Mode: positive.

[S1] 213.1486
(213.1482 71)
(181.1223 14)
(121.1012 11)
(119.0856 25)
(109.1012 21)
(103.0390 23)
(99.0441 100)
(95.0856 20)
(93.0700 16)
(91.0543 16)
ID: Composition C12H21O3+; not identified further. (p = 1.00). Observed at 9.4 min.
Fragment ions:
- 91.0543 = C7H7+
- 93.0700 = C7H9+
- 95.0856 = C7H11+
- 99.0441 = C5H7O2+
- 103.0390 = C4H7O3+
- 109.1012 = C8H13+
- 119.0856 = C9H11+ (loss of C3H10O3)
- 181.1223 = C11H17O2+ (loss of CH4O)
- 213.1482 = C12H21O3+ (precursor)

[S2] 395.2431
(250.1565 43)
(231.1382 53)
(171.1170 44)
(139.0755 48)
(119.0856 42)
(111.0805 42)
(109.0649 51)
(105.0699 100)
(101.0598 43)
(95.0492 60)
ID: Composition C22H35O6+; not identified further. (p = 0.90). Observed at 9.4 min.
Fragment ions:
- 95.0492 = C6H7O+
- 101.0598 = C5H9O2+
- 105.0699 = C8H9+
- 109.0649 = C7H9O+
- 111.0805 = C7H11O+
- 119.0856 = C9H11+
- 139.0755 = C8H11O2+
- 171.1170 = C13H15+
- 231.1382 = C15H19O2+
- 250.1565 = C15H22O3+•

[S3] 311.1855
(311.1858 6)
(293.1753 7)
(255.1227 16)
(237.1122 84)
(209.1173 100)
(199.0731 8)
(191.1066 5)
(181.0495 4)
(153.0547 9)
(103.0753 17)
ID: Ion formula probably C17H27O5+. (p = 0.83). Observed at 9.4 min.
Fragment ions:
- 103.0753 = C5H11O2+
- 153.0547 = C8H9O3+
- 181.0495 = C9H9O4+
- 191.1066 = C12H15O2+
- 209.1173 = C12H17O3+
- 237.1122 = C13H17O4+ (loss of C4H10O)
- 255.1227 = C13H19O5+ (loss of C4H8)
- 293.1753 = C17H25O4+ (loss of H2O)
- 311.1858 = C17H27O5+ (precursor)

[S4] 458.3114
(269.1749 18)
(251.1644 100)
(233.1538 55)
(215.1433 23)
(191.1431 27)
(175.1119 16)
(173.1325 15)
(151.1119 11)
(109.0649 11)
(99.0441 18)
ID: Likely formula C24H40O7 ([M+NH4]+, ion C24H44NO7+). Class: Prenol lipids. (p = 0.98). Observed at 9.4 min.
Fragment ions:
- 99.0441 = C5H7O2+
- 109.0649 = C7H9O+
- 151.1119 = C10H15O+
- 173.1325 = C13H17+
- 175.1119 = C12H15O+
- 191.1431 = C13H19O+
- 215.1433 = C15H19O+
- 233.1538 = C15H21O2+
- 251.1644 = C15H23O3+
- 269.1749 = C15H25O4+

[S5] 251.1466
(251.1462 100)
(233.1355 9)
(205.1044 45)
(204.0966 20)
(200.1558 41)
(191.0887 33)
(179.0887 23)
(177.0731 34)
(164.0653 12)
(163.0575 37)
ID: Ion formula probably C15H23OS+. (p = 0.87). Observed at 9.4 min.
Fragment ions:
- 163.0575 = C10H11S+ (loss of C5H12O)
- 164.0653 = C10H12S+•
- 177.0731 = C11H13S+ (loss of C4H10O)
- 179.0887 = C11H15S+ (loss of C4H8O)
- 191.0887 = C12H15S+ (loss of C3H8O)
- 200.1558 = C15H20+•
- 204.0966 = C13H16S+•
- 205.1044 = C13H17S+ (loss of C2H6O)
- 233.1355 = C15H21S+ (loss of H2O)
- 251.1462 = C15H23OS+ (precursor)

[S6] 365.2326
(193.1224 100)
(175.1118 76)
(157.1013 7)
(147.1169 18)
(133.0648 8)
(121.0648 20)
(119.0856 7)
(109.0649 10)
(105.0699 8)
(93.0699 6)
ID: Likely formula C21H32O5 ([M+H]+, ion C21H33O5+). (p = 0.85). Observed at 9.4 min.
Fragment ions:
- 93.0699 = C7H9+
- 105.0699 = C8H9+
- 109.0649 = C7H9O+
- 119.0856 = C9H11+
- 121.0648 = C8H9O+
- 133.0648 = C9H9O+
- 147.1169 = C11H15+
- 157.1013 = C12H13+
- 175.1118 = C12H15O+
- 193.1224 = C12H17O2+
Candidates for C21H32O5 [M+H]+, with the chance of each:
- Pteridic acid A, CCC1C=CC2(OC1C)OC(C(C)C=CC=CC(=O)O)C(C)C(O)C2C 0.10
- CC1CC2CC3(C)OC3C3(C)OOC(C)(C)C3=CCC3(C)CCC1(O2)O3 0.04
- other 0.86

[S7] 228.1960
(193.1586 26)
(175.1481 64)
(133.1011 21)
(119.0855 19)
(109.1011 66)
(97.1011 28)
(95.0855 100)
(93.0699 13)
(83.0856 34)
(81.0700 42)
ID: Composition C13H26NO2+; not identified further. Class: Fatty Acyls. (p = 1.00). Observed at 9.4 min.
Fragment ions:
- 81.0700 = C6H9+
- 83.0856 = C6H11+
- 93.0699 = C7H9+
- 95.0855 = C7H11+
- 97.1011 = C7H13+
- 109.1011 = C8H13+
- 119.0855 = C9H11+
- 175.1481 = C13H19+ (loss of 2 H2O + NH3)
- 193.1586 = C13H21O+ (loss of H2O + NH3)

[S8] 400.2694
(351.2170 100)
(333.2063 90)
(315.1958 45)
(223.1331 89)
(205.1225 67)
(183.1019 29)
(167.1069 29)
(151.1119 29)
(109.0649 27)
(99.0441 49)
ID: Composition C21H38NO6+; not identified further. (p = 0.97). Observed at 9.4 min.
Fragment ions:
- 99.0441 = C5H7O2+
- 109.0649 = C7H9O+
- 151.1119 = C10H15O+
- 183.1019 = C10H15O3+
- 205.1225 = C13H17O2+
- 223.1331 = C13H19O3+
- 315.1958 = C20H27O3+ (loss of CH11NO3)
- 333.2063 = C20H29O4+ (loss of CH9NO2)
- 351.2170 = C20H31O5+ (loss of CH7NO)

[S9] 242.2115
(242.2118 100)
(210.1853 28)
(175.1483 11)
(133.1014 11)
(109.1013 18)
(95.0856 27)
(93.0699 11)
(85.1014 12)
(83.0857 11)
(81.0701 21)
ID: Composition C14H28NO2+; not identified further. (p = 1.00). Observed at 9.5 min.
Fragment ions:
- 81.0701 = C6H9+
- 83.0857 = C6H11+
- 85.1014 = C6H13+
- 93.0699 = C7H9+
- 95.0856 = C7H11+
- 109.1013 = C8H13+
- 175.1483 = C13H19+ (loss of CH9NO2)
- 210.1853 = C13H24NO+ (loss of CH4O)
- 242.2118 = C14H28NO2+ (precursor)

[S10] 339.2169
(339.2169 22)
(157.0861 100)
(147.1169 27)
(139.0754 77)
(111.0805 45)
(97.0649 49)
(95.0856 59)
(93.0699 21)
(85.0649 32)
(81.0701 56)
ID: Composition C19H31O5+; not identified further. (p = 1.00). Observed at 9.5 min.
Fragment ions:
- 81.0701 = C6H9+
- 85.0649 = C5H9O+
- 93.0699 = C7H9+
- 95.0856 = C7H11+
- 97.0649 = C6H9O+
- 111.0805 = C7H11O+
- 139.0754 = C8H11O2+
- 147.1169 = C11H15+
- 157.0861 = C8H13O3+
- 339.2169 = C19H31O5+ (precursor)

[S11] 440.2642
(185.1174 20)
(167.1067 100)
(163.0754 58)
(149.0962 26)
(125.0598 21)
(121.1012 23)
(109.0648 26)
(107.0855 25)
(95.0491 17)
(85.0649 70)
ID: Likely formula C23H34O7 ([M+NH4]+, ion C23H38NO7+). (p = 0.98). Observed at 9.5 min.
Fragment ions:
- 85.0649 = C5H9O+
- 95.0491 = C6H7O+
- 107.0855 = C8H11+
- 109.0648 = C7H9O+
- 163.0754 = C10H11O2+
- 185.1174 = C10H17O3+

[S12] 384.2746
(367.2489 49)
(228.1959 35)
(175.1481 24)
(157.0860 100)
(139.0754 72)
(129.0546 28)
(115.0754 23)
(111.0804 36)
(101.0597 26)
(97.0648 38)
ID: Composition C21H38NO5+; not identified further. (p = 0.97). Observed at 9.5 min.
Fragment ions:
- 97.0648 = C6H9O+
- 101.0597 = C5H9O2+
- 111.0804 = C7H11O+
- 115.0754 = C6H11O2+
- 129.0546 = C6H9O3+
- 139.0754 = C8H11O2+
- 157.0860 = C8H13O3+
- 175.1481 = C13H19+
- 228.1959 = C13H26NO2+
- 367.2489 = C21H35O5+ (loss of NH3)

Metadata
Source given for the study: environmental samples
Mass spectrometer: Q Exactive
Preparation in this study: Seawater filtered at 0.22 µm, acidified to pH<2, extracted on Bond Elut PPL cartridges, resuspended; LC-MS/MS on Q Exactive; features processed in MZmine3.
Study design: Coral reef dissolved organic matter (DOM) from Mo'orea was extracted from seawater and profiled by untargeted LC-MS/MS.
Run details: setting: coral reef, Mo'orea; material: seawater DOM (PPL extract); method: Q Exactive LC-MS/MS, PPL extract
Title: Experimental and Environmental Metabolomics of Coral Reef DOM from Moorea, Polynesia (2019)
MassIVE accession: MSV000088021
